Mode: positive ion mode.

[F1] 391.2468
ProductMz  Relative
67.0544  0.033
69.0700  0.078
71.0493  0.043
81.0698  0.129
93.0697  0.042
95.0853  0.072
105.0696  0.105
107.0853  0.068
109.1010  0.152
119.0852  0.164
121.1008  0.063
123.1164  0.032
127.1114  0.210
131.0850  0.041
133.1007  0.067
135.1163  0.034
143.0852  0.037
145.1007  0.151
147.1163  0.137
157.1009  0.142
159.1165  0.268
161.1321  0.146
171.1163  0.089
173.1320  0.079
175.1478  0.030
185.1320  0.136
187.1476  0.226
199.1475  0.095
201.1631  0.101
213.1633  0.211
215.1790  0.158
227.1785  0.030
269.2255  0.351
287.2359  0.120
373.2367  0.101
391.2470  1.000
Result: Peaks explained: 269.2255 C20H29+, 213.1633 C16H21+, 187.1476 C14H19+, 159.1165 C12H15+, 127.1114 C8H15O+, 119.0852 C9H11+. Composition C23H35O5+; not identified further. Likely class: Prenol lipids. Elutes at 332 s.

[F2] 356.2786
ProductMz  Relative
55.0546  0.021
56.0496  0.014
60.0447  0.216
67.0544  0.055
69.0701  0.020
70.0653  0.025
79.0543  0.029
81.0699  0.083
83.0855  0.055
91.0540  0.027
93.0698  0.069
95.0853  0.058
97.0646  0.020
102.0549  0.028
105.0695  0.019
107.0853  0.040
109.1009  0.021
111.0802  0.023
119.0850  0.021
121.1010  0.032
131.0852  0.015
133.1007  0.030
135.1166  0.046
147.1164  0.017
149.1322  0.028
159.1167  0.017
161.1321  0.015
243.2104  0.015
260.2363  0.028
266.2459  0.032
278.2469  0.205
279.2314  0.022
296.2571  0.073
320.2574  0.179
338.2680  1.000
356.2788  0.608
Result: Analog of Cer 20:0;O3; mass difference -4.0313, -H4. That gives C20H37NO4 ([M+H]+). The formula is firmer than the structure. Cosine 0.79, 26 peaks. Elutes at 316 s.

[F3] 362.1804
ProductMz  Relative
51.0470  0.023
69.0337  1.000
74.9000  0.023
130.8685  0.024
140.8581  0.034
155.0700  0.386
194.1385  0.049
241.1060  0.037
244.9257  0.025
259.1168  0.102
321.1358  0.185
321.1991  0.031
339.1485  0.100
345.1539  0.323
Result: Fragments: 345.1539 C16H25O8+, 259.1168 C12H19O6+, 194.1385 C8H20NO4+, 155.0700 C8H11O3+, 69.0337 C4H5O+. Ion C16H28NO8+, likely [M+NH4]+ of C16H24O8; structure open. Elutes at 373 s.
Structure candidates for C16H24O8 [M+NH4]+, most likely first: CC1CC(=O)OC(C)CC(=O)OC(C)CC(=O)OC(C)CC(=O)O1 (0.48); CC=CC(=O)OC(C)CC(=O)OC(C)CC(=O)OC(C)CC(=O)O (in silico) (0.03); not listed (0.49)

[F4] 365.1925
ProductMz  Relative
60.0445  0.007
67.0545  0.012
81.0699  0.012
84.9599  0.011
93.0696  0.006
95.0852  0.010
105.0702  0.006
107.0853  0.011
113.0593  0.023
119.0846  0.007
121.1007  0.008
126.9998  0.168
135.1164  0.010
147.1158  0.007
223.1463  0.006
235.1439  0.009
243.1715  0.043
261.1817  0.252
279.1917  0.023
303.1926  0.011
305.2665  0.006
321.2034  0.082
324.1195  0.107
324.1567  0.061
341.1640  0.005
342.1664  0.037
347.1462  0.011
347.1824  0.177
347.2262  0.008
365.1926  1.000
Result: Ion C18H30NaO6+, likely [M+Na]+ of C18H30O6; structure open. Elutes at 347 s.

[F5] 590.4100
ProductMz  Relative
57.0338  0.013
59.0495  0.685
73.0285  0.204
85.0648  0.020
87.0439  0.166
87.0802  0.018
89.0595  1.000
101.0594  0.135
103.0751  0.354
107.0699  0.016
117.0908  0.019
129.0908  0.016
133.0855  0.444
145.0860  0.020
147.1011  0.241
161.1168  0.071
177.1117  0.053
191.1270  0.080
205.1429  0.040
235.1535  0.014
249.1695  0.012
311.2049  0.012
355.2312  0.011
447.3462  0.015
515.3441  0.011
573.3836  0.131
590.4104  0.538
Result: Ion C27H60NO12+, likely [M+NH4]+ of C27H56O12; structure open. Elutes at 288 s.

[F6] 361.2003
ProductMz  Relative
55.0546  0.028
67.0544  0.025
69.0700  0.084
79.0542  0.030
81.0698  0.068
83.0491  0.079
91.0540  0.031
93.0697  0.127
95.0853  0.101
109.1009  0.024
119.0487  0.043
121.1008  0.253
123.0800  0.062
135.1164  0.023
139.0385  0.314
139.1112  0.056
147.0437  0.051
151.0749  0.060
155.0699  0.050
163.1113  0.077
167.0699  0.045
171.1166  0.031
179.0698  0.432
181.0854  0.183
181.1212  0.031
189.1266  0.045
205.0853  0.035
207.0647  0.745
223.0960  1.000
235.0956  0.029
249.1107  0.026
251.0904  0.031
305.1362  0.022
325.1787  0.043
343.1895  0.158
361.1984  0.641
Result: Assigned ions: 223.0960 C12H15O4+, 207.0647 C11H11O4+, 179.0698 C10H11O3+. Composition C21H29O5+; not identified further. Elutes at 367 s.

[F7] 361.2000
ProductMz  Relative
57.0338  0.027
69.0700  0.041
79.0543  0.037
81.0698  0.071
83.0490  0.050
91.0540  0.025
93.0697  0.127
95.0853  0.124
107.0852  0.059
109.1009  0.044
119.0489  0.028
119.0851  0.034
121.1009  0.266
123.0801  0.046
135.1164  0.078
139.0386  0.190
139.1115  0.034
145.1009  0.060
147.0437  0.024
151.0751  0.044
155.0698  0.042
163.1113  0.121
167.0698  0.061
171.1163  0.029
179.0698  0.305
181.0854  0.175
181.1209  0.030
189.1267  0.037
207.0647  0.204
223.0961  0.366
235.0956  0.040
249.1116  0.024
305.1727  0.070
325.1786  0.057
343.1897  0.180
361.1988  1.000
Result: Composition C21H29O5+; not identified further. Elutes at 292 s.

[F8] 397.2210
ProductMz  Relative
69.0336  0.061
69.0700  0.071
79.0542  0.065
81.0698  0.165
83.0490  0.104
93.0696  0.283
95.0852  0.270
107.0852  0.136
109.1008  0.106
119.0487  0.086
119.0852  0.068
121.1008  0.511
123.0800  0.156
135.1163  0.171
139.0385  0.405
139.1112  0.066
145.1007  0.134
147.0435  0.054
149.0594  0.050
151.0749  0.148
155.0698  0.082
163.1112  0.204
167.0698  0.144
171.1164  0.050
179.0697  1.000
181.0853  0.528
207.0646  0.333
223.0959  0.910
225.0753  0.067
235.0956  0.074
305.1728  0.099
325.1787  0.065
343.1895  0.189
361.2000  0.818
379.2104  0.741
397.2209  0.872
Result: Composition C21H33O7+; not identified further. Elutes at 290 s.

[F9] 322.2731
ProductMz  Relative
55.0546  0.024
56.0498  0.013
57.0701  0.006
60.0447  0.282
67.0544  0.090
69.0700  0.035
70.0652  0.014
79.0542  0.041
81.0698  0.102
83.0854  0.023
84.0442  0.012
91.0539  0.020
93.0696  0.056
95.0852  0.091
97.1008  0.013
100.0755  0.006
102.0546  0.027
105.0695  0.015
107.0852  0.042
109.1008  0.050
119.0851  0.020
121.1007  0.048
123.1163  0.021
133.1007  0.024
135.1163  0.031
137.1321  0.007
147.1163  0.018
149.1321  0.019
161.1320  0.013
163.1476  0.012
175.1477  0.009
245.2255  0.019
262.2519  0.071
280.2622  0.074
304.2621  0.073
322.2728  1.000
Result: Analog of NAE 18:2; mass difference -2.0157, -H2. So [M+H]+ of C20H35NO2. Most simply two fewer hydrogens (one more ring or double bond), position undetermined. The formula is firmer than the structure. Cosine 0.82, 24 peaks. Elutes at 314 s.

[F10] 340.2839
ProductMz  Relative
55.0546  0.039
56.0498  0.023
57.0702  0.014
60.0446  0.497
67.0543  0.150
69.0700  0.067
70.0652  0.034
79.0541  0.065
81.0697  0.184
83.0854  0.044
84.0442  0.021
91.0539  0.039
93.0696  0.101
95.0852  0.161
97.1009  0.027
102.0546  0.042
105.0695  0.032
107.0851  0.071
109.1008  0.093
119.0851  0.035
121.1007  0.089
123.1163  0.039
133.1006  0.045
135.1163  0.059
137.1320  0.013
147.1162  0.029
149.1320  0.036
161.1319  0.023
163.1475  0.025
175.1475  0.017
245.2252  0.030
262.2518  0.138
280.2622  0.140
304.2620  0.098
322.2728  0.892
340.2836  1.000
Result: Composition C20H38NO3+; not identified further. Elutes at 313 s.

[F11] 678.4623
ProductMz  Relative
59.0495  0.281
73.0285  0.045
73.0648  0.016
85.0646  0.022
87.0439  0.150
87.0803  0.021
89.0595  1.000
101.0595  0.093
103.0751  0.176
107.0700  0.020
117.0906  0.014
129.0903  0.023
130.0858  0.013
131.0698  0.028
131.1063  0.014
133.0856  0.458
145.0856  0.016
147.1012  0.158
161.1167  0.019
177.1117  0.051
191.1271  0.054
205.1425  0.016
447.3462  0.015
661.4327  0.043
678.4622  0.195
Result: Main product ions: 133.0856 C6H13O3+, 103.0751 C5H11O2+, 89.0595 C4H9O2+, 59.0495 C3H7O+. Ion C31H68NO14+, likely [M+NH4]+ of C31H64O14; structure open. Likely class: Organooxygen compounds. Elutes at 303 s.

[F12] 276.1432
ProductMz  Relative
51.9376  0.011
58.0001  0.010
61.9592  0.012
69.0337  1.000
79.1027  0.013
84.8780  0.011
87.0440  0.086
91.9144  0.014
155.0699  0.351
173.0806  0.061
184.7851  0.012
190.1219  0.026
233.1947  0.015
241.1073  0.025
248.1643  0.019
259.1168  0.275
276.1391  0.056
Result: Composition C12H22NO6+; not identified further. Elutes at 298 s.

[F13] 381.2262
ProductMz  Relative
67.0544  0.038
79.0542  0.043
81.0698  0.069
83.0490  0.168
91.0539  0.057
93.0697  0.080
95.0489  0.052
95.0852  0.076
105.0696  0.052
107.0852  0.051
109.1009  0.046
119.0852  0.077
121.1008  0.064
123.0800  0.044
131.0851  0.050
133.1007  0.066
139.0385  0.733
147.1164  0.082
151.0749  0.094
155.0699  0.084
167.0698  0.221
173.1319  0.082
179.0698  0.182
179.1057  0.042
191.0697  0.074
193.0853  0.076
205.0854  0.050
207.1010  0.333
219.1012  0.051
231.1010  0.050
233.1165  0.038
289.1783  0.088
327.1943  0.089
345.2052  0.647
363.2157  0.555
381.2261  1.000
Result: Peaks explained: 363.2157 C21H31O5+, 345.2052 C21H29O4+, 207.1010 C12H15O3+, 139.0385 C7H7O3+. Composition C21H33O6+; not identified further. Elutes at 338 s.

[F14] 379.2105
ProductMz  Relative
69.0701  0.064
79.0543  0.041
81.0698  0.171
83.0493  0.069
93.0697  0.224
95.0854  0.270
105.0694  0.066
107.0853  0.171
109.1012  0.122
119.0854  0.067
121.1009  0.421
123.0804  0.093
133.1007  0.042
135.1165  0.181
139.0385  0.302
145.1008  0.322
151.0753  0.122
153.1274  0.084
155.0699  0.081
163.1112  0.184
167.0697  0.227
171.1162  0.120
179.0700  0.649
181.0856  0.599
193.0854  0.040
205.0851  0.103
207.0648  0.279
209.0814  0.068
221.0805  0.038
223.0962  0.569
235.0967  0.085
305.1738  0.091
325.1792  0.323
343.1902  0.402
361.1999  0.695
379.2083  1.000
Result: Composition C21H31O6+; not identified further. Elutes at 297 s.

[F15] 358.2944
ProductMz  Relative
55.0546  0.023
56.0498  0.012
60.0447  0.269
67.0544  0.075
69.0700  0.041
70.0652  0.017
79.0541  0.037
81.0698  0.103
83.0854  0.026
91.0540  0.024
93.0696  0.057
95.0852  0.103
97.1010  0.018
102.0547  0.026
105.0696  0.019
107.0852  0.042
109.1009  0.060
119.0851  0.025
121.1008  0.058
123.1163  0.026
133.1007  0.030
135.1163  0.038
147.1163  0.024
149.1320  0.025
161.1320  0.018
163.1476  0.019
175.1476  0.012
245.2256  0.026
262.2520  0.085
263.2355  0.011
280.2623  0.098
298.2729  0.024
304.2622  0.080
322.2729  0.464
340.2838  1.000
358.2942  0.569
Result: Composition C20H40NO4+; not identified further. Elutes at 313 s.

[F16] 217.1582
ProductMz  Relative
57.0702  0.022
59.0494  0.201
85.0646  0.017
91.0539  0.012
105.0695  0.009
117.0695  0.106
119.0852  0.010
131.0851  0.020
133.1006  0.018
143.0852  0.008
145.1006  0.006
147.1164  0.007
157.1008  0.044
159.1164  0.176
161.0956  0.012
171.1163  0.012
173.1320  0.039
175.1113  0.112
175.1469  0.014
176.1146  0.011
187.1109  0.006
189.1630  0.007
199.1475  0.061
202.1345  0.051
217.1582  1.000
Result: Composition C15H21O+; not identified further. Elutes at 292 s.

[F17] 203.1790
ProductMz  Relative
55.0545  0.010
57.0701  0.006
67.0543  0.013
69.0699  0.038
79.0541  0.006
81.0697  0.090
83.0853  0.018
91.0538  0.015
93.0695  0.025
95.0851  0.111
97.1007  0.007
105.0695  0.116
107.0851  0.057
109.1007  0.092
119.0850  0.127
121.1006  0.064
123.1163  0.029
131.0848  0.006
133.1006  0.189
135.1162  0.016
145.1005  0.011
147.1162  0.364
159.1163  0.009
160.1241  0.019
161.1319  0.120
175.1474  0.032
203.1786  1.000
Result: Composition C15H23+; not identified further. Elutes at 312 s.

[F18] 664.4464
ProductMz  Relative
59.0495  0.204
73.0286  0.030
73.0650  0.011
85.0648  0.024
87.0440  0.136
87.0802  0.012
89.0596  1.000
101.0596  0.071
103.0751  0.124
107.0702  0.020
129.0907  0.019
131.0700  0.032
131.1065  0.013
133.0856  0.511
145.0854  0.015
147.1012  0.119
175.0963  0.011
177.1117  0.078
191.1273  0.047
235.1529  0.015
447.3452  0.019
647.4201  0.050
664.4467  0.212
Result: Fragment formulas: 147.1012 C7H15O3+, 133.0856 C6H13O3+, 103.0751 C5H11O2+, 89.0596 C4H9O2+, 87.0440 C4H7O2+, 59.0495 C3H7O+. Ion C30H66NO14+, likely [M+NH4]+ of C30H62O14; structure open. Likely class: Organooxygen compounds. Elutes at 281 s.

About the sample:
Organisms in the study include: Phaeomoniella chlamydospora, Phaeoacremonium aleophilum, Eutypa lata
Mass spectrometer: Q Exactive
Study design: Non-targeted metabolomics of extracts from cultures of grapevine trunk disease fungi, aimed at detecting siderophores. Runs include culture extracts, blanks and pooled QC samples.
Material: fungal culture extract
Dataset: Fungal Siderophores
Keywords: Wine, Fungus, Siderophore
